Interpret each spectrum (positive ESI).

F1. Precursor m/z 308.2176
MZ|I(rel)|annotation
308.2175|88|C13H30N3O5+ (precursor)
272.1960|29|C13H26N3O3+ (loss of 2 H2O)
239.1606|32|C9H23N2O5+ (loss of C4H7N)
234.1340|37|C10H20NO5+ (loss of C3H10N2)
216.1229|52|C10H18NO4+ (loss of C3H12N2O)
203.1391|13|C9H19N2O3+ (loss of C4H11NO2)
198.1121|12|C10H16NO3+ (loss of C3H14N2O2)
188.1753|15|C9H22N3O+ (loss of C4H8O4)
185.1288|31|
171.9816|16|
170.1653|13|C9H20N3+ (loss of C4H10O5)
146.1651|20|C7H20N3+ (loss of C6H10O5)
129.1385|89|C7H17N2+ (loss of C6H13NO5)
114.0915|12|C6H12NO+ (loss of C7H18N2O4)
112.1120|100|C7H14N+ (loss of C6H16N2O5)
98.0965|16|C6H12N+
84.0808|67|C5H10N+
72.0810|45|C4H10N+
Annotation: Ion C13H30N3O5+, likely [M+H]+ of C13H29N3O5; structure open. Class: Organooxygen compounds. (p = 0.93). Observed at 14 s.

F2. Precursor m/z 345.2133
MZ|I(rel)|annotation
232.1407|47|
213.1601|26|C11H21N2O2+ (loss of C4H8N2O3)
197.1027|8|C8H13N4O2+ (loss of C7H16O3)
185.1649|100|C10H21N2O+ (loss of C5H8N2O4)
175.1184|6|C6H15N4O2+ (loss of C9H14O3)
152.0559|8|C4H10NO5+ (loss of C11H19N3)
133.0609|32|C4H9N2O3+
129.1021|20|C6H13N2O+
110.0712|5|C5H8N3+
86.0965|93|C5H12N+
84.0809|24|C5H10N+
72.0810|59|C4H10N+
70.0654|27|C4H8N+
61.0128|5|
Annotation: Ion C15H29N4O5+, likely [M+H]+ of C15H28N4O5; structure open. (p = 0.96). Observed at 26 s.
Structure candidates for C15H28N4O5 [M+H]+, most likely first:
  Val-Leu-Asn, CC(C)CC(NC(=O)C(N)C(C)C)C(=O)NC(CC(N)=O)C(=O)O (0.21)
  Val-Ile-Asn, CCC(C)C(NC(=O)C(N)C(C)C)C(=O)NC(CC(N)=O)C(=O)O (0.08)
  other (0.71)

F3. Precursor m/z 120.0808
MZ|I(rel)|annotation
120.0807|100|C8H10N+ (precursor)
118.0649|1|
104.0574|1|
103.0541|33|C8H7+ (loss of NH3)
93.0698|10|C7H9+ (loss of HCN)
91.0542|3|C7H7+ (loss of CH3N)
Annotation: The ion is C8H10N+. (p = 1.00). Observed at 29 s.

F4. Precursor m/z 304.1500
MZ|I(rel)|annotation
302.0157|6|
145.0609|25|C5H9N2O3+ (loss of C7H13NO3)
132.1018|60|C6H14NO2+ (loss of C6H8N2O4)
129.1023|10|C6H13N2O+ (loss of C6H9NO5)
127.0502|74|C5H7N2O2+ (loss of C7H15NO4)
110.0716|14|C5H8N3+ (loss of C7H14O6)
106.0591|7|
101.0711|8|C4H9N2O+
86.0965|100|C5H12N+
84.0812|12|C5H10N+
72.0810|7|C4H10N+
Annotation: Ion C12H22N3O6+, likely [M+H]+ of C12H21N3O6; structure open. (p = 0.93). Observed at 40 s.
Structure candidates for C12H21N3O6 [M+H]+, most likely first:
  Gly-Asp-Leu, CC(C)CC(NC(=O)C(CC(=O)O)NC(=O)CN)C(=O)O (0.11)
  Gly-Asp-Ile, CCC(C)C(NC(=O)C(CC(=O)O)NC(=O)CN)C(=O)O (0.11)
  other (0.78)

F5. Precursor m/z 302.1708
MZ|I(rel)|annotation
302.1697|56|C13H24N3O5+ (precursor)
272.1611|18|C12H22N3O4+ (loss of CH2O)
243.1338|70|C11H19N2O4+ (loss of C2H5NO)
215.1393|11|C10H19N2O3+ (loss of C3H5NO2)
197.1284|100|C10H17N2O2+ (loss of C3H7NO3)
189.0871|11|C7H13N2O4+ (loss of C6H11NO)
171.0761|18|C7H11N2O3+ (loss of C6H13NO2)
169.1332|33|C9H17N2O+ (loss of C4H7NO4)
158.1175|31|C8H16NO2+ (loss of C5H8N2O3)
141.1386|26|C8H17N2+ (loss of C5H7NO5)
132.1019|16|C6H14NO2+ (loss of C7H10N2O3)
124.1123|13|C8H14N+ (loss of C5H10N2O5)
112.1118|21|C7H14N+ (loss of C6H10N2O5)
102.0912|21|C5H12NO+
86.0964|53|C5H12N+
86.0601|23|C4H8NO+
60.0448|47|C2H6NO+
58.0656|36|C3H8N+
Annotation: The ion is C13H24N3O5+. (p = 0.98). Observed at 42 s.

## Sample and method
Source: Rattus
Acquired on: Q Exactive
Preparation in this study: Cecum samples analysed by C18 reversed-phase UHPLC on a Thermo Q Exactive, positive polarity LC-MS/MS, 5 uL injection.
Material: cecum
Method: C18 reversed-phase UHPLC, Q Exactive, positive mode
Data set: SEED - Rat Cecum
MassIVE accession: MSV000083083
